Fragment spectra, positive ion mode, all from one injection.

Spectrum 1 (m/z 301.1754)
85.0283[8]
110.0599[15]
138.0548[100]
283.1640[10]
Ion formula C14H25N2O5+; adduct and structure open. (p = 0.98). tR 5.3 min.
Peaks: 283.1640 C14H23N2O4+ (H2O lost) | 138.0548 C7H8NO2+ | 110.0599 C6H8NO+ | 85.0283 C4H5O2+

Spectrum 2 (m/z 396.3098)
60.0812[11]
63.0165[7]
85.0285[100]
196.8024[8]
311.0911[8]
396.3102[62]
Ion formula C23H42NO4+; adduct and structure open. Likely class: Fatty Acyls. (p = 0.97). tR 5.8 min.
Peaks: 396.3102 C23H42NO4+ (precursor) | 85.0285 C4H5O2+ | 60.0812 C3H10N+

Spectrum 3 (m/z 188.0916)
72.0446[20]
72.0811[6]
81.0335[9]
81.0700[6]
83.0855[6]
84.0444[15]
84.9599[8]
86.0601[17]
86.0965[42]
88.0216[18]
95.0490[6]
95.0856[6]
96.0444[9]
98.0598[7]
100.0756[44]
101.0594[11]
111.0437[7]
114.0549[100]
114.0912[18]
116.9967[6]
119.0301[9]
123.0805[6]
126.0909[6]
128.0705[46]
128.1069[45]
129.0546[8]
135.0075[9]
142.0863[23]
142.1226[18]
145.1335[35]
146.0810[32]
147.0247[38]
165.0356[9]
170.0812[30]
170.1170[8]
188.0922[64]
C8H14NO4+; most likely C8H13NO4 as [M+H]+. No structure assigned. (p = 0.78). tR 5.3 min.
Peaks: 188.0922 C8H14NO4+ (precursor) | 170.0812 C8H12NO3+ (H2O lost) | 146.0810 C6H12NO3+ (C2H2O lost) | 142.0863 C7H12NO2+ (CH2O2 lost) | 129.0546 C6H9O3+ (C2H5NO lost) | 128.0705 C6H10NO2+ (C2H4O2 lost) | 126.0909 C7H12NO+ (CH2O3 lost) | 114.0912 C6H12NO+ (C2H2O3 lost) | 114.0549 C5H8NO2+ (C3H6O2 lost) | 111.0437 C6H7O2+ (C2H7NO2 lost) | 101.0594 C5H9O2+ (C3H5NO2 lost) | 100.0756 C5H10NO+ (C3H4O3 lost) | 98.0598 C5H8NO+ (C3H6O3 lost) | 96.0444 C5H6NO+ (C3H8O3 lost) | 95.0856 C7H11+ (CH3NO4 lost) | 95.0490 C6H7O+ (C2H7NO3 lost) | 86.0965 C5H12N+ | 86.0601 C4H8NO+ | 84.0444 C4H6NO+ | 83.0855 C6H11+ | 81.0700 C6H9+ | 81.0335 C5H5O+ | 72.0811 C4H10N+ | 72.0446 C3H6NO+

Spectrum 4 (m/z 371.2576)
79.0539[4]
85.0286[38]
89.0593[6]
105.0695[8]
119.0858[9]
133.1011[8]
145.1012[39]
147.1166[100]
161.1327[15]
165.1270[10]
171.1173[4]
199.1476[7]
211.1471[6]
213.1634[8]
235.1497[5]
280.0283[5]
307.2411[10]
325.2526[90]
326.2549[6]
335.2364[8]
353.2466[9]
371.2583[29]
Ion formula C24H35O3+; adduct and structure open. (p = 1.00). tR 5.5 min.
Peaks: 371.2583 C24H35O3+ (precursor) | 353.2466 C24H33O2+ (H2O lost) | 335.2364 C24H31O+ (2 H2O lost) | 325.2526 C23H33O+ (CH2O2 lost) | 307.2411 C23H31+ (CH2O2 + H2O lost) | 213.1634 C16H21+ | 211.1471 C16H19+ | 199.1476 C15H19+ | 171.1173 C13H15+ | 165.1270 C11H17O+ | 161.1327 C12H17+ | 147.1166 C11H15+ | 145.1012 C11H13+ | 133.1011 C10H13+ | 119.0858 C9H11+ | 105.0695 C8H9+ | 85.0286 C4H5O2+ | 79.0539 C6H7+

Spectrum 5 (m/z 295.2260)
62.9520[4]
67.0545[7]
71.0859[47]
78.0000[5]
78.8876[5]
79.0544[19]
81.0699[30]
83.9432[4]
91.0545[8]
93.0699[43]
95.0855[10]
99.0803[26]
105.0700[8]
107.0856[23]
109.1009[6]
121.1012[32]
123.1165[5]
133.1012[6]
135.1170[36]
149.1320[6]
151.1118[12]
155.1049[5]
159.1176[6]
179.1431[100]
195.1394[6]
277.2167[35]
[M+H]+ of FA 18:3;O, C18H30O3; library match, given at the level the spectrum supports. Only the carbons, unsaturation and extra oxygens of the chain are known. tR 6.4 min.
Peaks: 277.2167 C18H29O2+ (H2O lost) | 179.1431 C12H19O+ | 159.1176 C12H15+ | 151.1118 C10H15O+ | 149.1320 C11H17+ | 135.1170 C10H15+ | 133.1012 C10H13+ | 123.1165 C9H15+ | 121.1012 C9H13+ | 109.1009 C8H13+ | 107.0856 C8H11+ | 105.0700 C8H9+ | 99.0803 C6H11O+ | 95.0855 C7H11+ | 93.0699 C7H9+ | 91.0545 C7H7+ | 81.0699 C6H9+ | 79.0544 C6H7+ | 71.0859 C5H11+ | 67.0545 C5H7+

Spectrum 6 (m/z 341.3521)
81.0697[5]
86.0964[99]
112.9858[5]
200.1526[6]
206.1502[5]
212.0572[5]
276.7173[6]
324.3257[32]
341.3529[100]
C21H45N2O+; most likely C21H44N2O as [M+H]+. No structure assigned. (p = 0.95). tR 6.2 min.
Peaks: 341.3529 C21H45N2O+ (precursor) | 324.3257 C21H42NO+ (NH3 lost) | 86.0964 C5H12N+ | 81.0697 C6H9+
Chance of each structure for C21H44N2O [M+H]+: N-(5-aminopentyl)hexadecanamide, CCCCCCCCCCCCCCCC(=O)NCCCCCN (in silico), p=11% | none of these, p=89%

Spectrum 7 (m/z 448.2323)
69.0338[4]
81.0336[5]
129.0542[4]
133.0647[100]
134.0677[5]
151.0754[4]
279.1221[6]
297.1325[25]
C24H34NO7+; most likely C24H30O7 as [M+NH4]+. No structure assigned. Likely class: Benzene and substituted derivatives. (p = 0.91). tR 5.2 min.
Peaks: 297.1325 C15H21O6+ | 279.1221 C15H19O5+ | 133.0647 C9H9O+ | 81.0336 C5H5O+ | 69.0338 C4H5O+

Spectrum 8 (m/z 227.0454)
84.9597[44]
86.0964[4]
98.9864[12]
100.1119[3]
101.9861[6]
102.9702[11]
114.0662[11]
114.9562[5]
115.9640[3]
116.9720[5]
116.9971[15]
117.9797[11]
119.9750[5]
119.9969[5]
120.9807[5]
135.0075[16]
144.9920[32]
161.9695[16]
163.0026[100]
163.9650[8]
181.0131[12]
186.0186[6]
Unassigned. tR 6.6 min.

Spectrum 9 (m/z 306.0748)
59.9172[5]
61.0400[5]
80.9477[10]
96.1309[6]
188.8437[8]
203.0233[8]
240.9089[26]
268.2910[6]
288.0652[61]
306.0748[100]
No confident match or formula. tR 5.3 min.

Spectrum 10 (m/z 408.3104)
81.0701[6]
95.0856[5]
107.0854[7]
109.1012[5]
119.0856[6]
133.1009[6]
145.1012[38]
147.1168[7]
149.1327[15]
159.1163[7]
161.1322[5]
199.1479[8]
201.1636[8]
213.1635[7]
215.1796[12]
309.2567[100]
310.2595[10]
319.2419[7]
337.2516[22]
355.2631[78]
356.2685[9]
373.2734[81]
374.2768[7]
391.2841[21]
Formula C24H38O4, ion [M+NH4]+. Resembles 12-Ketolithocholic acid (CC(CCC(=O)O)C1CCC2C3CCC4CC(O)CCC4(C)C3CC(=O)C12C) but not peak for peak; possibly an isomer. tR 5.4 min.
Peaks: 391.2841 C24H39O4+ (NH3 lost) | 373.2734 C24H37O3+ (H2O + NH3 lost) | 355.2631 C24H35O2+ (2 H2O + NH3 lost) | 337.2516 C24H33O+ (H9NO3 lost) | 309.2567 C23H33+ (CH9NO4 lost) | 215.1796 C16H23+ | 213.1635 C16H21+ | 201.1636 C15H21+ | 199.1479 C15H19+ | 161.1322 C12H17+ | 159.1163 C12H15+ | 149.1327 C11H17+ | 147.1168 C11H15+ | 145.1012 C11H13+ | 133.1009 C10H13+ | 119.0856 C9H11+ | 109.1012 C8H13+ | 107.0854 C8H11+ | 95.0856 C7H11+ | 81.0701 C6H9+

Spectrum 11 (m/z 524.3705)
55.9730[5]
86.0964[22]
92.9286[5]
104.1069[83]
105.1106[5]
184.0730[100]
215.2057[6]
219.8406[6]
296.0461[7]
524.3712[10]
Fragments are those of a lysophosphatidylcholine. Mass fits LPC 18:0, C26H54NO7P, as [M+H]+. tR 7.0 min.
Peaks: 524.3712 C26H55NO7P+ (precursor) | 184.0730 C5H15NO4P+ | 104.1069 C5H14NO+ | 86.0964 C5H12N+

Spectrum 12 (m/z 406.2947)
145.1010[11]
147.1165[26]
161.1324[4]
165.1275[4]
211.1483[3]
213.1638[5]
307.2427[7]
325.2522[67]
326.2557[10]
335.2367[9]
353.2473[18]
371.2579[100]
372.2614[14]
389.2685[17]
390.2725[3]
Ion formula C24H40NO4+; adduct and structure open. Likely class: Steroids and steroid derivatives. (p = 1.00). tR 5.5 min.
Peaks: 389.2685 C24H37O4+ (NH3 lost) | 371.2579 C24H35O3+ (H2O + NH3 lost) | 353.2473 C24H33O2+ (2 H2O + NH3 lost) | 335.2367 C24H31O+ (H9NO3 lost) | 325.2522 C23H33O+ (CH7NO3 lost) | 307.2427 C23H31+ (CH9NO4 lost) | 213.1638 C16H21+ | 165.1275 C11H17O+ | 147.1165 C11H15+ | 145.1010 C11H13+

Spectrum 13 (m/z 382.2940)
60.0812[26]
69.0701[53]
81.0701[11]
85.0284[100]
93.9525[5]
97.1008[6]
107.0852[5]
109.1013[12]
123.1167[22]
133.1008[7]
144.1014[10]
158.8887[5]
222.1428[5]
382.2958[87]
Ion formula C22H40NO4+; adduct and structure open. (p = 1.00). tR 5.3 min.
Peaks: 382.2958 C22H40NO4+ (precursor) | 144.1014 C7H14NO2+ | 133.1008 C10H13+ | 123.1167 C9H15+ | 109.1013 C8H13+ | 107.0852 C8H11+ | 97.1008 C7H13+ | 85.0284 C4H5O2+ | 81.0701 C6H9+ | 69.0701 C5H9+ | 60.0812 C3H10N+

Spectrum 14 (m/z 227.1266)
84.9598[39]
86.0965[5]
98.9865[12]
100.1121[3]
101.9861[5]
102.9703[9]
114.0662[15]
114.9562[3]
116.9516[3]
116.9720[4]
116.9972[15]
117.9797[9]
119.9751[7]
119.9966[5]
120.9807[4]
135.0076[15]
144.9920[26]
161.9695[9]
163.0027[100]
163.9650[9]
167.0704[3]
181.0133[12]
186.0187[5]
Unassigned. tR 6.7 min.

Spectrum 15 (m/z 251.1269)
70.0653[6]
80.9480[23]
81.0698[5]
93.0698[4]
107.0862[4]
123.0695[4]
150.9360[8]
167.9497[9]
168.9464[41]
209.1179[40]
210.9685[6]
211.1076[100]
No confident match or formula. tR 6.3 min.

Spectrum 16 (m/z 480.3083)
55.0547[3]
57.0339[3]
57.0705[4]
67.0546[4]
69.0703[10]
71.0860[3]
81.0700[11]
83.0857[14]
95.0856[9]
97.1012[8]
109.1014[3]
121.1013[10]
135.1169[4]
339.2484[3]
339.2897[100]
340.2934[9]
Level 3: LPE 18:1 | C23H46NO7P | [M+H]+. The chain is known only by its carbons and double bonds. tR 6.2 min.
Peaks: 339.2897 C21H39O3+ | 121.1013 C9H13+ | 97.1012 C7H13+ | 95.0856 C7H11+ | 83.0857 C6H11+ | 81.0700 C6H9+ | 69.0703 C5H9+ | 67.0546 C5H7+ | 57.0705 C4H9+

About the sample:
Species: Homo sapiens
MS platform: Q Exactive
Study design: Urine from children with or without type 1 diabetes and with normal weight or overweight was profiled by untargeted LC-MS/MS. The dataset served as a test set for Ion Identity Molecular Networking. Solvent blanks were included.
Method: C18 RP-UHPLC, positive mode, Q Exactive
Material: urine
Clinical group: no diabetes, overweight
Title: IIN - Seed Urine Data
